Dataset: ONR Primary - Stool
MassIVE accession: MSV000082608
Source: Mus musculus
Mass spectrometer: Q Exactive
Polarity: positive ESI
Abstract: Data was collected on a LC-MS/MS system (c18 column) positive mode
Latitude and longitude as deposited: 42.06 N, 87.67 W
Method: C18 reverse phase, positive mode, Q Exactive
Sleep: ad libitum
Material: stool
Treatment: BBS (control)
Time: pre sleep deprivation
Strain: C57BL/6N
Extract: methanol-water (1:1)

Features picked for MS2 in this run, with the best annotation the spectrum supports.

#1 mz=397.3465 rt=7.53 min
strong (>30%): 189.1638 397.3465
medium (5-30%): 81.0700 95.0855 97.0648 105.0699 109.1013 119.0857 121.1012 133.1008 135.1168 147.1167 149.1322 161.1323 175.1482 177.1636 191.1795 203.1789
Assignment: Ion formula C28H45O+; adduct and structure open.
Assigned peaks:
  m/z 81.0700 C6H9+
  m/z 95.0855 C7H11+
  m/z 97.0648 C6H9O+
  m/z 105.0699 C8H9+
  m/z 109.1013 C8H13+
  m/z 119.0857 C9H11+
  m/z 121.1012 C9H13+
  m/z 133.1008 C10H13+
  m/z 135.1168 C10H15+
  m/z 147.1167 C11H15+
  m/z 149.1322 C11H17+
  m/z 161.1323 C12H17+
  m/z 175.1482 C13H19+
  m/z 177.1636 C13H21+
  m/z 189.1638 C14H21+
  m/z 191.1795 C14H23+
  m/z 203.1789 C15H23+
  m/z 397.3465 precursor

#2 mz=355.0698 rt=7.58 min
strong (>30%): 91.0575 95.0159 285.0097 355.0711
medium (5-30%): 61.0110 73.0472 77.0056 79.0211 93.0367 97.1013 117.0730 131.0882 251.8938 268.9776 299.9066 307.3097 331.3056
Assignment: No confident match or formula.

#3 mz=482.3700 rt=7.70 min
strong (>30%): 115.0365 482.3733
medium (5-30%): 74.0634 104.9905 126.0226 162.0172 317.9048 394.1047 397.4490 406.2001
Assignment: No confident match or formula.

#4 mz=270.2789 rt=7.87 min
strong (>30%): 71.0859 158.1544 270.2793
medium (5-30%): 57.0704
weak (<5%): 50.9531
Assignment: Likely formula C17H35NO ([M+H]+, ion C17H36NO+).
Assigned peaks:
  m/z 57.0704 C4H9+
  m/z 71.0859 C5H11+
  m/z 158.1544 C9H20NO+
  m/z 270.2793 precursor
Candidates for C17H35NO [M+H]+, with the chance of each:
  N,N-bis(2-ethylhexyl)formamide, CCCCC(CC)CN(C=O)CC(CC)CCCC (0.28)
  N,N-dioctylformamide, CCCCCCCCN(C=O)CCCCCCCC (0.06)
  N-octylnonanamide, CCCCCCCCNC(=O)CCCCCCCC (0.04)
  not listed (0.62)

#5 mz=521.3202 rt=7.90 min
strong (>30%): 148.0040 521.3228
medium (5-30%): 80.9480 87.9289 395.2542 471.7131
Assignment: Unassigned.

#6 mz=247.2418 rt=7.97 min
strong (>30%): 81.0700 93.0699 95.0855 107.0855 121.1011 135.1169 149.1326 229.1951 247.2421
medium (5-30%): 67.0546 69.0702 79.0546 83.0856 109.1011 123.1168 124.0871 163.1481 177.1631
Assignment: Ion formula C18H31+; adduct and structure open.
Assigned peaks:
  m/z 67.0546 C5H7+
  m/z 69.0702 C5H9+
  m/z 79.0546 C6H7+
  m/z 81.0700 C6H9+
  m/z 83.0856 C6H11+
  m/z 93.0699 C7H9+
  m/z 95.0855 C7H11+
  m/z 107.0855 C8H11+
  m/z 109.1011 C8H13+
  m/z 121.1011 C9H13+
  m/z 123.1168 C9H15+
  m/z 135.1169 C10H15+
  m/z 149.1326 C11H17+
  m/z 163.1481 C12H19+
  m/z 177.1631 C13H21+
  m/z 247.2421 precursor

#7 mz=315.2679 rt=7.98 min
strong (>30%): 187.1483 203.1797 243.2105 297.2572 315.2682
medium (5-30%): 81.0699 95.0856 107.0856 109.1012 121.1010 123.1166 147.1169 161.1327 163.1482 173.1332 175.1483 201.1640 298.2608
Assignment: Ion formula C22H35O+; adduct and structure open. Likely class: Steroids and steroid derivatives.
Assigned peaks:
  m/z 81.0699 C6H9+
  m/z 95.0856 C7H11+
  m/z 107.0856 C8H11+
  m/z 109.1012 C8H13+
  m/z 121.1010 C9H13+
  m/z 123.1166 C9H15+
  m/z 147.1169 C11H15+
  m/z 161.1327 C12H17+
  m/z 163.1482 C12H19+
  m/z 173.1332 C13H17+
  m/z 175.1483 C13H19+
  m/z 187.1483 C14H19+
  m/z 201.1640 C15H21+
  m/z 203.1797 C15H23+
  m/z 243.2105 C18H27+
  m/z 297.2572 C22H33+
  m/z 315.2682 precursor

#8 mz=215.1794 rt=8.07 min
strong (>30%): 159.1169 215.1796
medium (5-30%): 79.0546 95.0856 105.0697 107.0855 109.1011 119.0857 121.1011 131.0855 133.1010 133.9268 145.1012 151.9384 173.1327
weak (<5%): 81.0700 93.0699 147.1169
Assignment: Ion formula C16H23+; adduct and structure open.
Assigned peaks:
  m/z 79.0546 C6H7+
  m/z 81.0700 C6H9+
  m/z 93.0699 C7H9+
  m/z 95.0856 C7H11+
  m/z 105.0697 C8H9+
  m/z 107.0855 C8H11+
  m/z 109.1011 C8H13+
  m/z 119.0857 C9H11+
  m/z 121.1011 C9H13+
  m/z 131.0855 C10H11+
  m/z 133.1010 C10H13+
  m/z 145.1012 C11H13+
  m/z 147.1169 C11H15+
  m/z 159.1169 C12H15+
  m/z 173.1327 C13H17+
  m/z 215.1796 precursor

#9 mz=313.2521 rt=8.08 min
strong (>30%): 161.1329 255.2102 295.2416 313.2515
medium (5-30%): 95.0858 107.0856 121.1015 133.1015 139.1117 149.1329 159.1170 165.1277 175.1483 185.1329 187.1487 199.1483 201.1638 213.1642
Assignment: Ion formula C22H33O+; adduct and structure open.
Assigned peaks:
  m/z 95.0858 C7H11+
  m/z 107.0856 C8H11+
  m/z 121.1015 C9H13+
  m/z 133.1015 C10H13+
  m/z 139.1117 C9H15O+
  m/z 149.1329 C11H17+
  m/z 159.1170 C12H15+
  m/z 161.1329 C12H17+
  m/z 165.1277 C11H17O+
  m/z 175.1483 C13H19+
  m/z 185.1329 C14H17+
  m/z 187.1487 C14H19+
  m/z 199.1483 C15H19+
  m/z 201.1638 C15H21+
  m/z 213.1642 C16H21+
  m/z 255.2102 C19H27+
  m/z 295.2416 C22H31+
  m/z 313.2515 precursor
Candidates, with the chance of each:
  CC(C=O)C1CCC2C3=CC=C4CCCCC4(C)C3CCC21C as [M+H]+ (0.11)
  CC(C=O)C1CCC2C3CC=C4CC(O)CCC4(C)C3CCC12C as [M+H-H2O]+ (0.08)
  CC(=O)C1CCC2C3=CC=C4CC(C)CCC4(C)C3CCC12C as [M+H]+ (0.04)
  CC(=O)C1C(C)CC2C3CCC4CC=CCC4(C)C3=CCC21C as [M+H]+ (0.04)
  not listed (0.73)

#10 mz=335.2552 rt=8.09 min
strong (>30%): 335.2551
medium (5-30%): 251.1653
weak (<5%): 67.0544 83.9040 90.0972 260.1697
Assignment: No confident match or formula.

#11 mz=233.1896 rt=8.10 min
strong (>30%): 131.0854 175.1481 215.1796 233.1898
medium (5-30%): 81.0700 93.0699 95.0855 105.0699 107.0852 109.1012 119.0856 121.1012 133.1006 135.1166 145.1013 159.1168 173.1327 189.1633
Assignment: Ion formula C16H25O+; adduct and structure open.
Assigned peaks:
  m/z 81.0700 C6H9+
  m/z 93.0699 C7H9+
  m/z 95.0855 C7H11+
  m/z 105.0699 C8H9+
  m/z 107.0852 C8H11+
  m/z 109.1012 C8H13+
  m/z 119.0856 C9H11+
  m/z 121.1012 C9H13+
  m/z 131.0854 C10H11+
  m/z 133.1006 C10H13+
  m/z 135.1166 C10H15+
  m/z 145.1013 C11H13+
  m/z 159.1168 C12H15+
  m/z 173.1327 C13H17+
  m/z 175.1481 C13H19+
  m/z 189.1633 C14H21+
  m/z 215.1796 C16H23+
  m/z 233.1898 precursor

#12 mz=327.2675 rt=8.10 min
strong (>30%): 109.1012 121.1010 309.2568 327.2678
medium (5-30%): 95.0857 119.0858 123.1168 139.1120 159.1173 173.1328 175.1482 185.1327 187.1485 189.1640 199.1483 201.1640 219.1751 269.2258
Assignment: Ion formula C23H35O+; adduct and structure open.
Assigned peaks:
  m/z 95.0857 C7H11+
  m/z 109.1012 C8H13+
  m/z 119.0858 C9H11+
  m/z 121.1010 C9H13+
  m/z 123.1168 C9H15+
  m/z 139.1120 C9H15O+
  m/z 159.1173 C12H15+
  m/z 173.1328 C13H17+
  m/z 175.1482 C13H19+
  m/z 185.1327 C14H17+
  m/z 187.1485 C14H19+
  m/z 189.1640 C14H21+
  m/z 199.1483 C15H19+
  m/z 201.1640 C15H21+
  m/z 219.1751 C15H23O+
  m/z 269.2258 C20H29+
  m/z 309.2568 C23H33+
  m/z 327.2678 precursor

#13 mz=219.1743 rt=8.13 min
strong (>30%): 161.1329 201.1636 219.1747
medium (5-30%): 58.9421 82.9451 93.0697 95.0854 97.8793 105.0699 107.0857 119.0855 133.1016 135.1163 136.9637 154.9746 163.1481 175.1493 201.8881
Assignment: Ion formula C15H23O+; adduct and structure open.
Assigned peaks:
  m/z 93.0697 C7H9+
  m/z 95.0854 C7H11+
  m/z 105.0699 C8H9+
  m/z 107.0857 C8H11+
  m/z 119.0855 C9H11+
  m/z 133.1016 C10H13+
  m/z 135.1163 C10H15+
  m/z 161.1329 C12H17+
  m/z 163.1481 C12H19+
  m/z 201.1636 C15H21+
  m/z 219.1747 precursor

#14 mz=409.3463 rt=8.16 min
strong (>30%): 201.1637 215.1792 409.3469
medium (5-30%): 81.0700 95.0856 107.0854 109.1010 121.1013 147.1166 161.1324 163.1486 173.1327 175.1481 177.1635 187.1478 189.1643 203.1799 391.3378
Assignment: Ion formula C29H45O+; adduct and structure open.
Assigned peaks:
  m/z 81.0700 C6H9+
  m/z 95.0856 C7H11+
  m/z 107.0854 C8H11+
  m/z 109.1010 C8H13+
  m/z 121.1013 C9H13+
  m/z 147.1166 C11H15+
  m/z 161.1324 C12H17+
  m/z 163.1486 C12H19+
  m/z 173.1327 C13H17+
  m/z 175.1481 C13H19+
  m/z 177.1635 C13H21+
  m/z 187.1478 C14H19+
  m/z 189.1643 C14H21+
  m/z 201.1637 C15H21+
  m/z 203.1799 C15H23+
  m/z 215.1792 C16H23+
  m/z 409.3469 precursor

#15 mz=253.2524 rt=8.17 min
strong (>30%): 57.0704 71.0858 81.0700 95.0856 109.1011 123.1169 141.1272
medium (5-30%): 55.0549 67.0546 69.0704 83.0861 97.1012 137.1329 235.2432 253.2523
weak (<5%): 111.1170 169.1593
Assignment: Ion formula C17H33O+; adduct and structure open. Likely class: Fatty Acyls.
Assigned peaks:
  m/z 55.0549 C4H7+
  m/z 57.0704 C4H9+
  m/z 67.0546 C5H7+
  m/z 69.0704 C5H9+
  m/z 71.0858 C5H11+
  m/z 81.0700 C6H9+
  m/z 83.0861 C6H11+
  m/z 95.0856 C7H11+
  m/z 97.1012 C7H13+
  m/z 109.1011 C8H13+
  m/z 111.1170 C8H15+
  m/z 123.1169 C9H15+
  m/z 137.1329 C10H17+
  m/z 141.1272 C9H17O+
  m/z 253.2523 precursor

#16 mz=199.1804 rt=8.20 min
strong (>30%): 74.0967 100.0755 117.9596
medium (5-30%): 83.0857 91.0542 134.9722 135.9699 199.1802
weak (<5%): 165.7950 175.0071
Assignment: Likely formula C11H22N2O ([M+H]+, ion C11H23N2O+). Likely class: Organic carbonic acids and derivatives.
Assigned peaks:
  m/z 74.0967 C4H12N+
  m/z 83.0857 C6H11+
  m/z 91.0542 C7H7+
  m/z 100.0755 C5H10NO+
  m/z 199.1802 precursor
Candidates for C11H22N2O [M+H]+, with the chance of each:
  3-cyclohexyl-1,1-diethylurea, CCN(CC)C(=O)NC1CCCCC1 (0.21)
  not listed (0.79)

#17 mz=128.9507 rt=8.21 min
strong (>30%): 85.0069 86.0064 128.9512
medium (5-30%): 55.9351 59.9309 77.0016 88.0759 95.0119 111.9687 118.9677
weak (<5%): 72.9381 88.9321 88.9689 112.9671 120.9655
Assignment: No annotation.

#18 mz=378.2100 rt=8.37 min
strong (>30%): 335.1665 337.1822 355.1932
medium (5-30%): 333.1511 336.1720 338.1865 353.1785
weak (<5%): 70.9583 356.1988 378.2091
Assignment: No annotation.

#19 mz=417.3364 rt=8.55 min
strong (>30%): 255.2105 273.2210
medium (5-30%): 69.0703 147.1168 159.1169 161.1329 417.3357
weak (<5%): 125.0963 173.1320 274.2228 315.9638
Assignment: [M+H]+, C27H44O3, CC1CCC2(OC1)OC1CC3C4CCC5CC(O)CCC5(C)C4CCC3(C)C1C2C, Tigogenin [level 2] Regioisomers cannot be ruled out by MS2. Class: Lipids and lipid-like molecules > Prenol lipids.
Assigned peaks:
  m/z 69.0703 C5H9+
  m/z 125.0963 C8H13O+
  m/z 147.1168 C11H15+
  m/z 159.1169 C12H15+
  m/z 161.1329 C12H17+
  m/z 173.1320 C13H17+
  m/z 255.2105 C19H27+
  m/z 273.2210 C19H29O+
  m/z 417.3357 precursor

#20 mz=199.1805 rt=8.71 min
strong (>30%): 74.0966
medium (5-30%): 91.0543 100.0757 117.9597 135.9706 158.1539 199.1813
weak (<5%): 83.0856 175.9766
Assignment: Likely formula C11H22N2O ([M+H]+, ion C11H23N2O+). Likely class: Organic carbonic acids and derivatives.
Assigned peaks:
  m/z 74.0966 C4H12N+
  m/z 91.0543 C7H7+
  m/z 100.0757 C5H10NO+
  m/z 158.1539 C9H20NO+
  m/z 199.1813 precursor
Candidates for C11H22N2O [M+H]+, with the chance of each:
  3-cyclohexyl-1,1-diethylurea, CCN(CC)C(=O)NC1CCCCC1 (0.21)
  not listed (0.79)

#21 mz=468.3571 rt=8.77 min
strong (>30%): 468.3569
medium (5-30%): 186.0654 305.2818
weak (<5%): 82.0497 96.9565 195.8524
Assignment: No confident match or formula.

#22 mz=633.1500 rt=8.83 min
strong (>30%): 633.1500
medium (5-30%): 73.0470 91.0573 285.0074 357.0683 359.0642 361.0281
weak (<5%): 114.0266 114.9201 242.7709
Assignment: Unknown.

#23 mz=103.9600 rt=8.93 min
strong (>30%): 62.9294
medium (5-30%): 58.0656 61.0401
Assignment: No confident match or formula.

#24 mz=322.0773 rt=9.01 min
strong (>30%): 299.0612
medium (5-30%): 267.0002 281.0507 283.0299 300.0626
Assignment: No confident match or formula.

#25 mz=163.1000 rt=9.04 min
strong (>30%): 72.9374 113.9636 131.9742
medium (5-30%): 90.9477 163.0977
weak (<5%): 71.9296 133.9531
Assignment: Not annotated.

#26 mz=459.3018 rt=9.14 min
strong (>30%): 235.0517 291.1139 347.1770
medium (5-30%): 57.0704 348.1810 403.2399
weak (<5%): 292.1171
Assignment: Likely formula C28H43O3P ([M+H]+, ion C28H44O3P+). Likely class: Benzene and substituted derivatives.
Assigned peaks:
  m/z 57.0704 C4H9+
  m/z 235.0517 C12H12O3P+
  m/z 291.1139 C16H20O3P+
  m/z 347.1770 C20H28O3P+
  m/z 403.2399 C24H36O3P+
Candidates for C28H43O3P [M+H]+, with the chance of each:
  bis(2,4-ditert-butylphenyl) hydrogen phosphite, CC(C)(C)c1ccc(OP(O)Oc2ccc(C(C)(C)C)cc2C(C)(C)C)c(C(C)(C)C)c1 (0.49)
  bis(3,5-ditert-butylphenyl) hydrogen phosphite, CC(C)(C)c1cc(OP(O)Oc2cc(C(C)(C)C)cc(C(C)(C)C)c2)cc(C(C)(C)C)c1 (0.03)
  bis(3,4-ditert-butylphenyl) hydrogen phosphite, CC(C)(C)c1ccc(OP(O)Oc2ccc(C(C)(C)C)c(C(C)(C)C)c2)cc1C(C)(C)C (0.03)
  not listed (0.45)

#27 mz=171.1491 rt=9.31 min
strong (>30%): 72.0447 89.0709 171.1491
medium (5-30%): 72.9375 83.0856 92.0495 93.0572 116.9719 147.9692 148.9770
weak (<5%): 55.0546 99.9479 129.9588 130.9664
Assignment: Likely formula C9H18N2O ([M+H]+, ion C9H19N2O+).
Assigned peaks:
  m/z 55.0546 C4H7+
  m/z 72.0447 C3H6NO+
  m/z 83.0856 C6H11+
  m/z 89.0709 C3H9N2O+
  m/z 92.0495 C6H6N+
  m/z 93.0572 C6H7N+•
  m/z 171.1491 precursor
Candidates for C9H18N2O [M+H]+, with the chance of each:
  3-Cyclohexyl-1,1-dimethylurea, CN(C)C(=O)NC1CCCCC1 (0.30)
  not listed (0.70)

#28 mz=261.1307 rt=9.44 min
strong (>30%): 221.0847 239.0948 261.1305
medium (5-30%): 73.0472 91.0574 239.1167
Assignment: Not annotated.

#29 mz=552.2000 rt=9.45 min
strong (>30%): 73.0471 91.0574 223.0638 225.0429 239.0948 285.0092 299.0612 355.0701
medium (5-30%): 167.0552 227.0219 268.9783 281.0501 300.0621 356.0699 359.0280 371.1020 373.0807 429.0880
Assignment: Unassigned.
